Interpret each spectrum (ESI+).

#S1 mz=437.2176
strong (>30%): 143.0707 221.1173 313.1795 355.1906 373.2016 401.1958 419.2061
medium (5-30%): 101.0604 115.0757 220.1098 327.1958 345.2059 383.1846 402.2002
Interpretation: Level 4: C23H32O8 | [M+H]+. Eluted at 353 s.
Peak formulas, by exact mass: m/z 101.0604 C5H9O2+; m/z 115.0757 C6H11O2+; m/z 220.1098 C13H16O3+•; m/z 221.1173 C13H17O3+; m/z 313.1795 C20H25O3+ (C3H8O5 lost); m/z 327.1958 C21H27O3+ (C2H6O5 lost); m/z 345.2059 C21H29O4+ (C2H4O4 lost); m/z 355.1906 C22H27O4+ (CH6O4 lost); m/z 373.2016 C22H29O5+ (CH2O2 + H2O lost); m/z 401.1958 C23H29O6+ (2 H2O lost); m/z 419.2061 C23H31O7+ (H2O lost)

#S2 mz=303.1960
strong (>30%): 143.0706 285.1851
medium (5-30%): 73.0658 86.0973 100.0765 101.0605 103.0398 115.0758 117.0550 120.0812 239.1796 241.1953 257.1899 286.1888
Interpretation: Level 4: C19H27O3+. Eluted at 286 s.
Peak formulas, by exact mass: m/z 73.0658 C4H9O+; m/z 101.0605 C5H9O2+; m/z 103.0398 C4H7O3+; m/z 115.0758 C6H11O2+ (C13H16O lost); m/z 117.0550 C5H9O3+ (C14H18 lost); m/z 239.1796 C18H23+ (CH2O2 + H2O lost); m/z 241.1953 C18H25+ (CH2O3 lost); m/z 257.1899 C18H25O+ (CH2O2 lost); m/z 285.1851 C19H25O2+ (H2O lost)

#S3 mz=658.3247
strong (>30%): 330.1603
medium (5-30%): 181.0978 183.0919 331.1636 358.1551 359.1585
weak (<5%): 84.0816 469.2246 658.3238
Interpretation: Not annotated. Eluted at 335 s.

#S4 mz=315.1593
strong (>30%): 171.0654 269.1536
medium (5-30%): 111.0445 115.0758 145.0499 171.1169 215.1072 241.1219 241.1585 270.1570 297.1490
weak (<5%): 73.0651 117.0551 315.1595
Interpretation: Composition C19H23O4+; not identified further. (p = 0.99). Eluted at 283 s.
Peak formulas, by exact mass: m/z 73.0651 C4H9O+; m/z 111.0445 C6H7O2+; m/z 115.0758 C6H11O2+; m/z 117.0551 C5H9O3+ (C14H14O lost); m/z 145.0499 C6H9O4+ (C13H14 lost); m/z 171.0654 C8H11O4+ (C11H12 lost); m/z 171.1169 C13H15+ (C6H8O4 lost); m/z 215.1072 C14H15O2+ (C5H8O2 lost); m/z 241.1585 C17H21O+ (C2H2O3 lost); m/z 269.1536 C18H21O2+ (CH2O2 lost); m/z 297.1490 C19H21O3+ (H2O lost); m/z 315.1595 C19H23O4+ (precursor)

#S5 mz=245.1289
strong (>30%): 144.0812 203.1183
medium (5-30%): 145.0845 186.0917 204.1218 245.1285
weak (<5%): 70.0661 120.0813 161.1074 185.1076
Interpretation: C14H17N2O2+; most likely C14H16N2O2 as [M+H]+. No structure assigned. (p = 0.90). Eluted at 323 s.
Peak formulas, by exact mass: m/z 120.0813 C8H10N+ (C6H7NO2 lost); m/z 144.0812 C10H10N+ (C4H7NO2 lost); m/z 186.0917 C12H12NO+ (C2H5NO lost); m/z 203.1183 C12H15N2O+ (C2H2O lost); m/z 245.1285 C14H17N2O2+ (precursor)

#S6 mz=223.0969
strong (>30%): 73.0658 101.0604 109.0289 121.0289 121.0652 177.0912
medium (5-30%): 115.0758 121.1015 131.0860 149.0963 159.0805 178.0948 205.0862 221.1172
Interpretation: C12H15O4+; most likely C12H14O4 as [M+H]+. No structure assigned. (p = 0.96). Eluted at 368 s.
Peak formulas, by exact mass: m/z 73.0658 C4H9O+ (C8H6O3 lost); m/z 101.0604 C5H9O2+ (C7H6O2 lost); m/z 109.0289 C6H5O2+ (C6H10O2 lost); m/z 115.0758 C6H11O2+ (C6H4O2 lost); m/z 121.0289 C7H5O2+ (C5H10O2 lost); m/z 121.0652 C8H9O+ (C4H6O3 lost); m/z 121.1015 C9H13+ (C3H2O4 lost); m/z 131.0860 C10H11+ (C2H4O4 lost); m/z 149.0963 C10H13O+ (C2H2O3 lost); m/z 159.0805 C11H11O+ (CH2O2 + H2O lost); m/z 177.0912 C11H13O2+ (CH2O2 lost); m/z 205.0862 C12H13O3+ (H2O lost)

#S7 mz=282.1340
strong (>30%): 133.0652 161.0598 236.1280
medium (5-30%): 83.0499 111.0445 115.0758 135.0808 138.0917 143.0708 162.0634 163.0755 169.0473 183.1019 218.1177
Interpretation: Ion formula probably C14H20NO5+. (p = 0.79). Eluted at 336 s.
Peak formulas, by exact mass: m/z 83.0499 C5H7O+ (C9H13NO4 lost); m/z 111.0445 C6H7O2+ (C8H13NO3 lost); m/z 115.0758 C6H11O2+ (C8H9NO3 lost); m/z 133.0652 C9H9O+ (C5H11NO4 lost); m/z 135.0808 C9H11O+ (C5H9NO4 lost); m/z 138.0917 C8H12NO+ (C6H8O4 lost); m/z 161.0598 C10H9O2+ (C4H11NO3 lost); m/z 163.0755 C10H11O2+ (C4H9NO3 lost); m/z 183.1019 C10H15O3+ (C4H5NO2 lost); m/z 218.1177 C13H16NO2+ (CH2O2 + H2O lost); m/z 236.1280 C13H18NO3+ (CH2O2 lost)

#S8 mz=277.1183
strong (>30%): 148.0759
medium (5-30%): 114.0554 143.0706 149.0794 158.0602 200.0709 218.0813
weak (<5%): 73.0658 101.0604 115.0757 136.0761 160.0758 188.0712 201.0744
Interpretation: Ion formula probably C14H17N2O4+. (p = 0.67). Eluted at 348 s.
Peak formulas, by exact mass: m/z 101.0604 C5H9O2+ (C9H8N2O2 lost); m/z 114.0554 C5H8NO2+ (C9H9NO2 lost); m/z 148.0759 C9H10NO+ (C5H7NO3 lost); m/z 158.0602 C10H8NO+ (C4H9NO3 lost); m/z 200.0709 C12H10NO2+ (C2H7NO2 lost); m/z 218.0813 C12H12NO3+ (C2H5NO lost)

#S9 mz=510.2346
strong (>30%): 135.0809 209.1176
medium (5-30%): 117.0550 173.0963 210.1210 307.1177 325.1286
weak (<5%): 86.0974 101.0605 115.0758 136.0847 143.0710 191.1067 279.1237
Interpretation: C25H36NO10+; most likely C25H32O10 as [M+NH4]+. No structure assigned. (p = 0.92). Eluted at 364 s.
Peak formulas, by exact mass: m/z 117.0550 C5H9O3+; m/z 135.0809 C9H11O+; m/z 173.0963 C12H13O+; m/z 191.1067 C12H15O2+; m/z 209.1176 C12H17O3+; m/z 307.1177 C16H19O6+; m/z 325.1286 C16H21O7+ (C9H15NO3 lost)

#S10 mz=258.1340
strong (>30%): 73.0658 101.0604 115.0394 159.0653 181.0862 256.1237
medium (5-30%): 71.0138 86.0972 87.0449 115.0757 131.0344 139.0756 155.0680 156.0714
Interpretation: Composition C12H20NO5+; not identified further. (p = 0.96). Eluted at 297 s.
Peak formulas, by exact mass: m/z 71.0138 C3H3O2+ (C9H17NO3 lost); m/z 73.0658 C4H9O+ (C8H11NO4 lost); m/z 87.0449 C4H7O2+ (C8H13NO3 lost); m/z 101.0604 C5H9O2+ (C7H11NO3 lost); m/z 115.0394 C5H7O3+ (C7H13NO2 lost); m/z 115.0757 C6H11O2+ (C6H9NO3 lost); m/z 131.0344 C5H7O4+ (C7H13NO lost); m/z 139.0756 C8H11O2+ (C4H9NO3 lost); m/z 159.0653 C7H11O4+ (C5H9NO lost); m/z 181.0862 C10H13O3+ (C2H7NO2 lost)

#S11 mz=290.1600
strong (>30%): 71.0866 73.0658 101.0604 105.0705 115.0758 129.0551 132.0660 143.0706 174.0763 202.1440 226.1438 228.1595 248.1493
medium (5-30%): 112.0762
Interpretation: C13H24NO6+; most likely C13H23NO6 as [M+H]+. No structure assigned. (p = 0.95). Eluted at 350 s.
Peak formulas, by exact mass: m/z 71.0866 C5H11+; m/z 73.0658 C4H9O+; m/z 101.0604 C5H9O2+ (C8H15NO4 lost); m/z 105.0705 C8H9+ (C5H15NO6 lost); m/z 112.0762 C6H10NO+ (C7H14O5 lost); m/z 115.0758 C6H11O2+ (C7H13NO4 lost); m/z 129.0551 C6H9O3+ (C7H15NO3 lost); m/z 132.0660 C5H10NO3+ (C8H14O3 lost); m/z 174.0763 C7H12NO4+ (C6H12O2 lost); m/z 202.1440 C10H20NO3+ (C3H4O3 lost); m/z 226.1438 C12H20NO3+ (CH2O2 + H2O lost); m/z 228.1595 C12H22NO3+ (CH2O3 lost); m/z 248.1493 C11H22NO5+ (C2H2O lost)

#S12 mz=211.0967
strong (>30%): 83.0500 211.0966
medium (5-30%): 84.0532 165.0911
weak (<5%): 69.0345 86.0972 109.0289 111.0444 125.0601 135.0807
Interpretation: C11H15O4+; most likely C11H14O4 as [M+H]+. No structure assigned. (p = 0.91). Eluted at 364 s.
Peak formulas, by exact mass: m/z 83.0500 C5H7O+ (C6H8O3 lost); m/z 125.0601 C7H9O2+ (C4H6O2 lost); m/z 135.0807 C9H11O+ (C2H4O3 lost); m/z 165.0911 C10H13O2+ (CH2O2 lost); m/z 211.0966 C11H15O4+ (precursor)

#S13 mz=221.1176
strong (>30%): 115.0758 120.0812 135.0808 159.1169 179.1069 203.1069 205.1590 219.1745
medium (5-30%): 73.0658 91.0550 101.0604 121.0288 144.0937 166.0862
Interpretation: The ion is best explained as C13H17O3+. Eluted at 317 s.
Peak formulas, by exact mass: m/z 73.0658 C4H9O+ (C9H8O2 lost); m/z 91.0550 C7H7+ (C6H10O3 lost); m/z 101.0604 C5H9O2+ (C8H8O lost); m/z 115.0758 C6H11O2+ (C7H6O lost); m/z 121.0288 C7H5O2+ (C6H12O lost); m/z 135.0808 C9H11O+ (C4H6O2 lost); m/z 144.0937 C11H12+•; m/z 159.1169 C12H15+ (CH2O3 lost); m/z 179.1069 C11H15O2+ (C2H2O lost); m/z 203.1069 C13H15O2+ (H2O lost)

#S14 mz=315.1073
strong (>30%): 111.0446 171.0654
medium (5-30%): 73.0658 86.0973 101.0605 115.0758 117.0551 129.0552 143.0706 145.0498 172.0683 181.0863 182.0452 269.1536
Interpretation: The ion is best explained as C14H19O8+. Eluted at 281 s.
Peak formulas, by exact mass: m/z 73.0658 C4H9O+; m/z 101.0605 C5H9O2+; m/z 111.0446 C6H7O2+; m/z 115.0758 C6H11O2+; m/z 117.0551 C5H9O3+ (C9H10O5 lost); m/z 129.0552 C6H9O3+ (C8H10O5 lost); m/z 145.0498 C6H9O4+ (C8H10O4 lost); m/z 171.0654 C8H11O4+ (C6H8O4 lost); m/z 181.0863 C10H13O3+ (C4H6O5 lost)

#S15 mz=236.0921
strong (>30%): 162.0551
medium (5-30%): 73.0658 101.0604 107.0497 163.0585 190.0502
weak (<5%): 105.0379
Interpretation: C12H14NO4+; most likely C12H13NO4 as [M+H]+. No structure assigned. (p = 0.91). Eluted at 306 s.
Peak formulas, by exact mass: m/z 73.0658 C4H9O+ (C8H5NO3 lost); m/z 101.0604 C5H9O2+ (C7H5NO2 lost); m/z 107.0497 C7H7O+ (C5H7NO3 lost); m/z 162.0551 C9H8NO2+ (C3H6O2 lost); m/z 190.0502 C10H8NO3+ (C2H6O lost)
Ranked candidates for C12H13NO4 [M+H]+: 0.11 CCOC(=O)CC1C(=O)Nc2ccc(O)cc21 (in silico); 0.89 not listed

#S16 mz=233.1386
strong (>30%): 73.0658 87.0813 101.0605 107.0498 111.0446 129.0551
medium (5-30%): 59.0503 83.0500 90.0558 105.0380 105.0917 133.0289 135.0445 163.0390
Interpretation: C11H21O5+; most likely C11H20O5 as [M+H]+. No structure assigned. (p = 0.91). Eluted at 294 s.
Peak formulas, by exact mass: m/z 59.0503 C3H7O+ (C8H14O4 lost); m/z 73.0658 C4H9O+ (C7H12O4 lost); m/z 83.0500 C5H7O+ (C6H14O4 lost); m/z 87.0813 C5H11O+ (C6H10O4 lost); m/z 101.0605 C5H9O2+ (C6H12O3 lost); m/z 105.0917 C5H13O2+ (C6H8O3 lost); m/z 107.0498 C7H7O+ (C4H14O4 lost); m/z 111.0446 C6H7O2+ (C5H14O3 lost); m/z 129.0551 C6H9O3+ (C5H12O2 lost); m/z 135.0445 C8H7O2+ (C3H14O3 lost)
Ranked candidates for C11H20O5 [M+H]+: 0.24 6-(5-hydroxypentoxy)-6-oxohexanoic acid, O=C(O)CCCCC(=O)OCCCCCO; 0.07 neopentyl glycol adipate, CC(C)(CO)COC(=O)CCCCC(=O)O; 0.69 not listed

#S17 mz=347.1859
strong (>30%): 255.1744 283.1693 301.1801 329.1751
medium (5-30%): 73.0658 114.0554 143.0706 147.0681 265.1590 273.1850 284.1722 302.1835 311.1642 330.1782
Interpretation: C20H27O5+; most likely C20H26O5 as [M+H]+. No structure assigned. (p = 0.75). Eluted at 330 s.
Peak formulas, by exact mass: m/z 73.0658 C4H9O+; m/z 255.1744 C18H23O+ (C2H4O4 lost); m/z 265.1590 C19H21O+ (CH6O4 lost); m/z 273.1850 C18H25O2+ (C2H2O3 lost); m/z 283.1693 C19H23O2+ (CH2O2 + H2O lost); m/z 301.1801 C19H25O3+ (CH2O2 lost); m/z 311.1642 C20H23O3+ (2 H2O lost); m/z 329.1751 C20H25O4+ (H2O lost)

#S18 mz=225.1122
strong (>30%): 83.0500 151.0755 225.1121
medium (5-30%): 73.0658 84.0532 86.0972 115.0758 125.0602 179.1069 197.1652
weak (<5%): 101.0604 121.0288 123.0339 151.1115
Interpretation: Formula only (level 4): C12H16O4, [M+H]+. Eluted at 353 s.
Peak formulas, by exact mass: m/z 73.0658 C4H9O+ (C8H8O3 lost); m/z 83.0500 C5H7O+ (C7H10O3 lost); m/z 101.0604 C5H9O2+ (C7H8O2 lost); m/z 115.0758 C6H11O2+ (C6H6O2 lost); m/z 121.0288 C7H5O2+ (C5H12O2 lost); m/z 125.0602 C7H9O2+ (C5H8O2 lost); m/z 151.0755 C9H11O2+ (C3H6O2 lost); m/z 151.1115 C10H15O+ (C2H2O3 lost); m/z 179.1069 C11H15O2+ (CH2O2 lost); m/z 225.1121 C12H17O4+ (precursor)

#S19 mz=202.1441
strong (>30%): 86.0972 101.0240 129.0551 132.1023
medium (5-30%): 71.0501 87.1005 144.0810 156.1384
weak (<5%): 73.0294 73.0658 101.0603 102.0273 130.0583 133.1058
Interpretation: C10H20NO3+; most likely C10H19NO3 as [M+H]+. No structure assigned. Class: Carboxylic acids and derivatives. (p = 0.92). Eluted at 325 s.
Peak formulas, by exact mass: m/z 71.0501 C4H7O+ (C6H13NO2 lost); m/z 86.0972 C5H12N+ (C5H8O3 lost); m/z 101.0240 C4H5O3+ (C6H15N lost); m/z 129.0551 C6H9O3+ (C4H11N lost); m/z 132.1023 C6H14NO2+ (C4H6O lost); m/z 156.1384 C9H18NO+ (CH2O2 lost)

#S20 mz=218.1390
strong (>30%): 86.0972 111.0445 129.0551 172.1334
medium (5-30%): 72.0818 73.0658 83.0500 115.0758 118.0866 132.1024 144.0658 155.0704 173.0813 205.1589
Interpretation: Composition C10H20NO4+; not identified further. (p = 1.00). Eluted at 286 s.
Peak formulas, by exact mass: m/z 72.0818 C4H10N+ (C6H10O4 lost); m/z 73.0658 C4H9O+ (C6H11NO3 lost); m/z 83.0500 C5H7O+ (C5H13NO3 lost); m/z 86.0972 C5H12N+ (C5H8O4 lost); m/z 111.0445 C6H7O2+ (C4H13NO2 lost); m/z 115.0758 C6H11O2+ (C4H9NO2 lost); m/z 118.0866 C5H12NO2+ (C5H8O2 lost); m/z 129.0551 C6H9O3+ (C4H11NO lost); m/z 132.1024 C6H14NO2+ (C4H6O2 lost); m/z 144.0658 C6H10NO3+ (C4H10O lost); m/z 155.0704 C8H11O3+ (C2H9NO lost); m/z 172.1334 C9H18NO2+ (CH2O2 lost); m/z 173.0813 C8H13O4+ (C2H7N lost)

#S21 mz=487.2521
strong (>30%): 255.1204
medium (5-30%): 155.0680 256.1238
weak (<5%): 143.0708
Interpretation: No annotation. Eluted at 296 s.

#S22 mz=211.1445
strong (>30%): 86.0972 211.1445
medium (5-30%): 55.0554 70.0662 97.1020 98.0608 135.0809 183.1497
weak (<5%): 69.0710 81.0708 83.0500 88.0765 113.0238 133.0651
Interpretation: Composition C11H19N2O2+; not identified further. Class: Carboxylic acids and derivatives. (p = 0.92). Eluted at 320 s.
Peak formulas, by exact mass: m/z 55.0554 C4H7+ (C7H12N2O2 lost); m/z 69.0710 C5H9+ (C6H10N2O2 lost); m/z 70.0662 C4H8N+ (C7H11NO2 lost); m/z 81.0708 C6H9+ (C5H10N2O2 lost); m/z 83.0500 C5H7O+ (C6H12N2O lost); m/z 86.0972 C5H12N+ (C6H7NO2 lost); m/z 88.0765 C4H10NO+ (C7H9NO lost); m/z 97.1020 C7H13+ (C4H6N2O2 lost); m/z 98.0608 C5H8NO+ (C6H11NO lost); m/z 133.0651 C9H9O+ (C2H10N2O lost); m/z 135.0809 C9H11O+ (C2H8N2O lost); m/z 183.1497 C10H19N2O+ (CO lost); m/z 211.1445 C11H19N2O2+ (precursor)

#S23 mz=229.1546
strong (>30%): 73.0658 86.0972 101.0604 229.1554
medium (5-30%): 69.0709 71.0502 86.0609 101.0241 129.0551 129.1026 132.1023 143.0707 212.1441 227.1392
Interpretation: Composition C11H21N2O3+; not identified further. This ion alone may not settle the call. (p = 0.94). Eluted at 288 s.
Peak formulas, by exact mass: m/z 69.0709 C5H9+ (C6H12N2O3 lost); m/z 71.0502 C4H7O+ (C7H14N2O2 lost); m/z 73.0658 C4H9O+ (C7H12N2O2 lost); m/z 86.0609 C4H8NO+ (C7H13NO2 lost); m/z 86.0972 C5H12N+ (C6H9NO3 lost); m/z 101.0241 C4H5O3+ (C7H16N2 lost); m/z 101.0604 C5H9O2+ (C6H12N2O lost); m/z 129.0551 C6H9O3+ (C5H12N2 lost); m/z 129.1026 C6H13N2O+ (C5H8O2 lost); m/z 132.1023 C6H14NO2+ (C5H7NO lost); m/z 229.1554 C11H21N2O3+ (precursor)

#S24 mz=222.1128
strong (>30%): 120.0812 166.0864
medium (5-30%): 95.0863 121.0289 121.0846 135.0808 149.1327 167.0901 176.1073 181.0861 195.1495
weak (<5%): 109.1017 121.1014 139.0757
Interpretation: C12H16NO3+; most likely C12H15NO3 as [M+H]+. No structure assigned. (p = 0.87). Eluted at 307 s.
Peak formulas, by exact mass: m/z 95.0863 C7H11+ (C5H5NO3 lost); m/z 109.1017 C8H13+ (C4H3NO3 lost); m/z 120.0812 C8H10N+ (C4H6O3 lost); m/z 121.0289 C7H5O2+ (C5H11NO lost); m/z 135.0808 C9H11O+ (C3H5NO2 lost); m/z 139.0757 C8H11O2+ (C4H5NO lost); m/z 166.0864 C9H12NO2+ (C3H4O lost); m/z 176.1073 C11H14NO+ (CH2O2 lost); m/z 181.0861 C10H13O3+ (C2H3N lost)

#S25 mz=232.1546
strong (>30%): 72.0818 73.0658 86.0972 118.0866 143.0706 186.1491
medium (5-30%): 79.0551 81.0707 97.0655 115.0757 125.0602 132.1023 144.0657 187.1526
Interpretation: Composition C11H22NO4+; not identified further. (p = 1.00). Eluted at 352 s.
Peak formulas, by exact mass: m/z 72.0818 C4H10N+ (C7H12O4 lost); m/z 73.0658 C4H9O+ (C7H13NO3 lost); m/z 79.0551 C6H7+ (C5H15NO4 lost); m/z 81.0707 C6H9+ (C5H13NO4 lost); m/z 86.0972 C5H12N+ (C6H10O4 lost); m/z 97.0655 C6H9O+ (C5H13NO3 lost); m/z 115.0757 C6H11O2+ (C5H11NO2 lost); m/z 118.0866 C5H12NO2+ (C6H10O2 lost); m/z 125.0602 C7H9O2+ (C4H13NO2 lost); m/z 132.1023 C6H14NO2+ (C5H8O2 lost); m/z 144.0657 C6H10NO3+ (C5H12O lost); m/z 186.1491 C10H20NO2+ (CH2O2 lost)

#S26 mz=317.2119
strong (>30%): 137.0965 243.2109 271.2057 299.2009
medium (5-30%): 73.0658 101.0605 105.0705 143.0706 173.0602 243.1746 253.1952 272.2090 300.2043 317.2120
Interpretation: Composition C20H29O3+; not identified further. (p = 0.97). Eluted at 362 s.
Peak formulas, by exact mass: m/z 73.0658 C4H9O+; m/z 101.0605 C5H9O2+; m/z 105.0705 C8H9+; m/z 137.0965 C9H13O+ (C11H16O2 lost); m/z 173.0602 C11H9O2+ (C9H20O lost); m/z 243.1746 C17H23O+ (C3H6O2 lost); m/z 243.2109 C18H27+ (C2H2O3 lost); m/z 253.1952 C19H25+ (CH2O2 + H2O lost); m/z 271.2057 C19H27O+ (CH2O2 lost); m/z 299.2009 C20H27O2+ (H2O lost); m/z 317.2120 C20H29O3+ (precursor)

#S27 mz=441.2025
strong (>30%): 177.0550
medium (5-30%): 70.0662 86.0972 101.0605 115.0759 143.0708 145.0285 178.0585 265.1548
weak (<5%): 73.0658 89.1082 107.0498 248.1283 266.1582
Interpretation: Tentative: Diferuloyl putrescine (C24H28N2O6, [M+H]+), COc1cc(C=CC(=O)NCCCCNC(=O)C=Cc2ccc(O)c(OC)c2)ccc1O, or a close isomer. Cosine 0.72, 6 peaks. Eluted at 321 s.
Peak formulas, by exact mass: m/z 145.0285 C9H5O2+; m/z 177.0550 C10H9O3+; m/z 248.1283 C14H18NO3+ (C10H11NO3 lost); m/z 265.1548 C14H21N2O3+ (C10H8O3 lost)

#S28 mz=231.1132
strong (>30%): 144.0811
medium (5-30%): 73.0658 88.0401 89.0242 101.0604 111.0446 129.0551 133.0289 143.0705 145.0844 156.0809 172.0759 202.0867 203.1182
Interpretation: C13H15N2O2+; most likely C13H14N2O2 as [M+H]+. No structure assigned. Class: Indoles and derivatives. (p = 0.95). Eluted at 298 s.
Peak formulas, by exact mass: m/z 73.0658 C4H9O+ (C9H6N2O lost); m/z 88.0401 C3H6NO2+ (C10H9N lost); m/z 101.0604 C5H9O2+ (C8H6N2 lost); m/z 111.0446 C6H7O2+ (C7H8N2 lost); m/z 133.0289 C8H5O2+ (C5H10N2 lost); m/z 144.0811 C10H10N+ (C3H5NO2 lost); m/z 156.0809 C11H10N+ (C2H5NO2 lost); m/z 172.0759 C11H10NO+ (C2H5NO lost); m/z 202.0867 C12H12NO2+ (CH3N lost); m/z 203.1182 C12H15N2O+ (CO lost)

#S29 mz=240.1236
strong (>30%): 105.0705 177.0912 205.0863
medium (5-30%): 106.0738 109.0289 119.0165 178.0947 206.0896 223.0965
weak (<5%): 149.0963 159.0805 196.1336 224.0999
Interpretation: C12H18NO4+; most likely C12H14O4 as [M+NH4]+. No structure assigned. (p = 0.99). Eluted at 368 s.
Peak formulas, by exact mass: m/z 105.0705 C8H9+ (C4H9NO4 lost); m/z 109.0289 C6H5O2+ (C6H13NO2 lost); m/z 177.0912 C11H13O2+ (CH5NO2 lost); m/z 205.0863 C12H13O3+ (H2O + NH3 lost); m/z 223.0965 C12H15O4+ (NH3 lost)

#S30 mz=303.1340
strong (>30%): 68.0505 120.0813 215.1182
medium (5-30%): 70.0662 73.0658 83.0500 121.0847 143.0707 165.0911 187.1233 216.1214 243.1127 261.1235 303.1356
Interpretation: C16H19N2O4+; most likely C16H18N2O4 as [M+H]+. No structure assigned. (p = 0.97). Eluted at 288 s.
Peak formulas, by exact mass: m/z 68.0505 C4H6N+; m/z 70.0662 C4H8N+; m/z 73.0658 C4H9O+; m/z 83.0500 C5H7O+; m/z 120.0813 C8H10N+ (C8H9NO4 lost); m/z 165.0911 C10H13O2+ (C6H6N2O2 lost); m/z 187.1233 C12H15N2+ (C4H4O4 lost); m/z 215.1182 C13H15N2O+ (C3H4O3 lost); m/z 243.1127 C14H15N2O2+ (C2H4O2 lost); m/z 261.1235 C14H17N2O3+ (C2H2O lost); m/z 303.1356 C16H19N2O4+ (precursor)

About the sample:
Species: Fusarium fujikuroi
Mass spectrometer: Q Exactive
Medium: high-nitrogen ICI medium (60 mM NH4NO3)
Treatment: conditioned medium of R. solanacearum GMI1000 (ralsolamycin producer)
Material: culture extract
Study: Fusarium
